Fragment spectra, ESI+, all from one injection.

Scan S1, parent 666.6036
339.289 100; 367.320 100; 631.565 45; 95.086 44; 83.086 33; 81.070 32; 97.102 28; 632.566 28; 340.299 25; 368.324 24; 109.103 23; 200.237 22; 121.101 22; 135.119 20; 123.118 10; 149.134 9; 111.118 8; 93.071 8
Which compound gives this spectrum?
The ion is C41H80NO5+. Likely class: Glycerolipids. Estimated probability 1.00. Observed at 6.9 min.
Fragment ions: 81.070: C6H9+ | 83.086: C6H11+ | 95.086: C7H11+ | 97.102: C7H13+ | 200.237: C13H30N+ | 339.289: C21H39O3+ | 340.299: C24H38N+ | 367.320: C23H43O3+ | 631.565: C41H75O4+ (loss of H2O + NH3)

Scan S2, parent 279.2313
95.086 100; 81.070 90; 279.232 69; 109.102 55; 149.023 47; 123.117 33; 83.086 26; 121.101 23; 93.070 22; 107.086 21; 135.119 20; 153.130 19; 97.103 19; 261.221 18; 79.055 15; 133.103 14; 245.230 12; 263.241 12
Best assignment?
The ion is C18H31O2+. Estimated probability 1.00. Observed at 6.7 min.
Fragment ions: 81.070: C6H9+ | 83.086: C6H11+ | 93.070: C7H9+ | 95.086: C7H11+ | 107.086: C8H11+ | 109.102: C8H13+ | 123.117: C9H15+ | 261.221: C18H29O+ (loss of H2O) | 279.232: C18H31O2+ precursor

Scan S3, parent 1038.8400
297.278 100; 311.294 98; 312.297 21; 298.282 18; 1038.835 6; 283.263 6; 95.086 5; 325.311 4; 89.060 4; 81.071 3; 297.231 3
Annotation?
Unassigned. Observed at 6.9 min.

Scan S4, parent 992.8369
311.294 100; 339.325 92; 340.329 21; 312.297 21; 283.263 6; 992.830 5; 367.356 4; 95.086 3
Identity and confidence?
No annotation. Observed at 6.5 min.

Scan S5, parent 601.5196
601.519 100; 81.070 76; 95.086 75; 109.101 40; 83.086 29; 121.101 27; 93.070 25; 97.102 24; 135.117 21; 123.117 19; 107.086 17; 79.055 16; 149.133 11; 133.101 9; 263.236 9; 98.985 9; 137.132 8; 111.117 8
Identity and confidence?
C39H69O4+; most likely C39H70O5 as [M+H-H2O]+. No structure assigned. Likely class: Glycerolipids. Estimated probability 0.94. Observed at 6.4 min.
Fragment ions: 79.055: C6H7+ | 81.070: C6H9+ | 83.086: C6H11+ | 93.070: C7H9+ | 95.086: C7H11+ | 97.102: C7H13+ | 107.086: C8H11+ | 109.101: C8H13+ | 111.117: C8H15+ | 123.117: C9H15+ | 133.101: C10H13+ | 135.117: C10H15+ | 137.132: C10H17+ | 149.133: C11H17+ | 263.236: C18H31O+ | 601.519: C39H69O4+ precursor

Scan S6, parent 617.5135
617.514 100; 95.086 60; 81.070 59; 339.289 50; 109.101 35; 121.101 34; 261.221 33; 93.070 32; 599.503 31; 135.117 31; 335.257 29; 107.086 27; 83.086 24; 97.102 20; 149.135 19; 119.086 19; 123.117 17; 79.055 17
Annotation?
Tentative composition C39H69O5+. Estimated probability 0.70. Observed at 6.7 min.
Fragment ions: 79.055: C6H7+ | 81.070: C6H9+ | 83.086: C6H11+ | 93.070: C7H9+ | 95.086: C7H11+ | 97.102: C7H13+ | 107.086: C8H11+ | 109.101: C8H13+ | 119.086: C9H11+ | 123.117: C9H15+ | 135.117: C10H15+ | 261.221: C18H29O+ | 335.257: C21H35O3+ | 339.289: C21H39O3+ | 599.503: C39H67O4+ (loss of H2O) | 617.514: C39H69O5+ precursor

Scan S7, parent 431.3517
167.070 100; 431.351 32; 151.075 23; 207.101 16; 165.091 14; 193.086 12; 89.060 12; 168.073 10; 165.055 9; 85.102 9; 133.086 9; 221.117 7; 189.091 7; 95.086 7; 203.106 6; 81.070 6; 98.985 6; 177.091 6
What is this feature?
The ion is C28H47O3+. Estimated probability 0.99. Observed at 6.6 min.
Fragment ions: 81.070: C6H9+ | 85.102: C6H13+ | 95.086: C7H11+ | 151.075: C9H11O2+ | 165.055: C9H9O3+ | 165.091: C10H13O2+ | 167.070: C9H11O3+ | 177.091: C11H13O2+ | 189.091: C12H13O2+ | 193.086: C11H13O3+ | 203.106: C13H15O2+ | 207.101: C12H15O3+ | 221.117: C13H17O3+ | 431.351: C28H47O3+ precursor

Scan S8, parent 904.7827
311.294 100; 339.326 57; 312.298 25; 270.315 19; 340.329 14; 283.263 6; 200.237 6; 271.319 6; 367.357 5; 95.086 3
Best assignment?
Unknown. Observed at 6.7 min.

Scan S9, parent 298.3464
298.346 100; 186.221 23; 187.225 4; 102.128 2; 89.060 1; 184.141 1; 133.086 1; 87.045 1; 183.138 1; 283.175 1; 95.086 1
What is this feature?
The ion is C20H44N+. Likely class: Organonitrogen compounds. Estimated probability 0.97. Observed at 6.9 min.
Fragment ions: 102.128: C6H16N+ | 186.221: C12H28N+ | 298.346: C20H44N+ precursor

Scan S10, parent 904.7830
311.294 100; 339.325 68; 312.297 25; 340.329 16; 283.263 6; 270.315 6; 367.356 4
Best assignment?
No annotation. Observed at 6.6 min.

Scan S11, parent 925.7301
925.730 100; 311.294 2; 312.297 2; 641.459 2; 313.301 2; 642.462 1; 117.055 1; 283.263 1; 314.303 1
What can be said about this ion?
Not annotated. Observed at 6.8 min.

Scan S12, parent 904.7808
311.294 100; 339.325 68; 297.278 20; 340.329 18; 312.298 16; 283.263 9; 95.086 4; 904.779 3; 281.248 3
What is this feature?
Not annotated. Observed at 6.3 min.

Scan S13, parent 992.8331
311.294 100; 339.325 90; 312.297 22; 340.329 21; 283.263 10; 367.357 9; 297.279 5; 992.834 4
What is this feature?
Unassigned. Observed at 6.9 min.

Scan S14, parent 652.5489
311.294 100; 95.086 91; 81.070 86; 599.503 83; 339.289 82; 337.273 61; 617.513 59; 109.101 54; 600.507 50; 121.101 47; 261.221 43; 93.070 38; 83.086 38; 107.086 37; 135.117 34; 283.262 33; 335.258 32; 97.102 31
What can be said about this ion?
The ion is C39H74NO6+. Likely class: Glycerolipids. Estimated probability 1.00. Observed at 6.6 min.
Fragment ions: 81.070: C6H9+ | 83.086: C6H11+ | 93.070: C7H9+ | 95.086: C7H11+ | 97.102: C7H13+ | 107.086: C8H11+ | 109.101: C8H13+ | 135.117: C10H15+ | 261.221: C18H29O+ | 283.262: C18H35O2+ | 311.294: C20H39O2+ | 335.258: C21H35O3+ | 337.273: C21H37O3+ | 339.289: C21H39O3+ | 599.503: C39H67O4+ (loss of 2 H2O + NH3) | 617.513: C39H69O5+ (loss of H2O + NH3)

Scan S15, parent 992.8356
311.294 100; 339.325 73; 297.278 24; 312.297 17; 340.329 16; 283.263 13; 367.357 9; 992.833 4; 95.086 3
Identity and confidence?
Unassigned. Observed at 7.0 min.

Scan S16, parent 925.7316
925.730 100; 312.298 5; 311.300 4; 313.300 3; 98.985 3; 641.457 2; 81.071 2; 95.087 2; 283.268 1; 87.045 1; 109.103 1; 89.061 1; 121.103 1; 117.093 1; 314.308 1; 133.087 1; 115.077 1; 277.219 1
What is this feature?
Unassigned. Observed at 6.5 min.

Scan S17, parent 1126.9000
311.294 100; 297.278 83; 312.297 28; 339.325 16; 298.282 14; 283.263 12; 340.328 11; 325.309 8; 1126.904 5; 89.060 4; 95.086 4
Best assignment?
Not annotated. Observed at 6.8 min.

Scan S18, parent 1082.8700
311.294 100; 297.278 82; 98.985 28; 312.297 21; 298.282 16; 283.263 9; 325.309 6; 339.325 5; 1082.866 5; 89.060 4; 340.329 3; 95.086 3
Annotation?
Unassigned. Observed at 6.9 min.

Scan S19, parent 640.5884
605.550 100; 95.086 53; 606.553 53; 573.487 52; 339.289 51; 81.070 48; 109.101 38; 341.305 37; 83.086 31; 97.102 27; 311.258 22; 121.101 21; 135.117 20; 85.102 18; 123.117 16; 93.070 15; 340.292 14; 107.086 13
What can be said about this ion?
Fragments are those of a diacylglycerol. Mass fits DG 36:1, C39H74O5, as [M+NH4]+. Observed at 6.4 min.
Fragment ions: 81.070: C6H9+ | 83.086: C6H11+ | 85.102: C6H13+ | 93.070: C7H9+ | 95.086: C7H11+ | 97.102: C7H13+ | 107.086: C8H11+ | 109.101: C8H13+ | 123.117: C9H15+ | 135.117: C10H15+ | 311.258: C19H35O3+ | 339.289: C21H39O3+ | 341.305: C21H41O3+ | 605.550: C39H73O4+ (loss of H2O + NH3)

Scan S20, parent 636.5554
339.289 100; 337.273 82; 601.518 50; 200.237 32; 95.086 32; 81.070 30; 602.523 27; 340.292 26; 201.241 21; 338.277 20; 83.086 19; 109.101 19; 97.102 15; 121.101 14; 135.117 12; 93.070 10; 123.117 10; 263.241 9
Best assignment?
The ion is C39H74NO5+. Likely class: Glycerolipids. Estimated probability 1.00. Observed at 6.7 min.
Fragment ions: 81.070: C6H9+ | 83.086: C6H11+ | 93.070: C7H9+ | 95.086: C7H11+ | 97.102: C7H13+ | 109.101: C8H13+ | 123.117: C9H15+ | 135.117: C10H15+ | 200.237: C13H30N+ | 337.273: C21H37O3+ | 339.289: C21H39O3+ | 601.518: C39H69O4+ (loss of H2O + NH3)

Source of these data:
Organism: Homo sapiens
Mass spectrometer: Q Exactive
Preparation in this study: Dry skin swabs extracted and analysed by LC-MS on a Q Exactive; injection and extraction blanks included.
Run details: time: 18 days since placement; material: skin swab, left hip (dry swab); clinical group: post rupture
Dataset: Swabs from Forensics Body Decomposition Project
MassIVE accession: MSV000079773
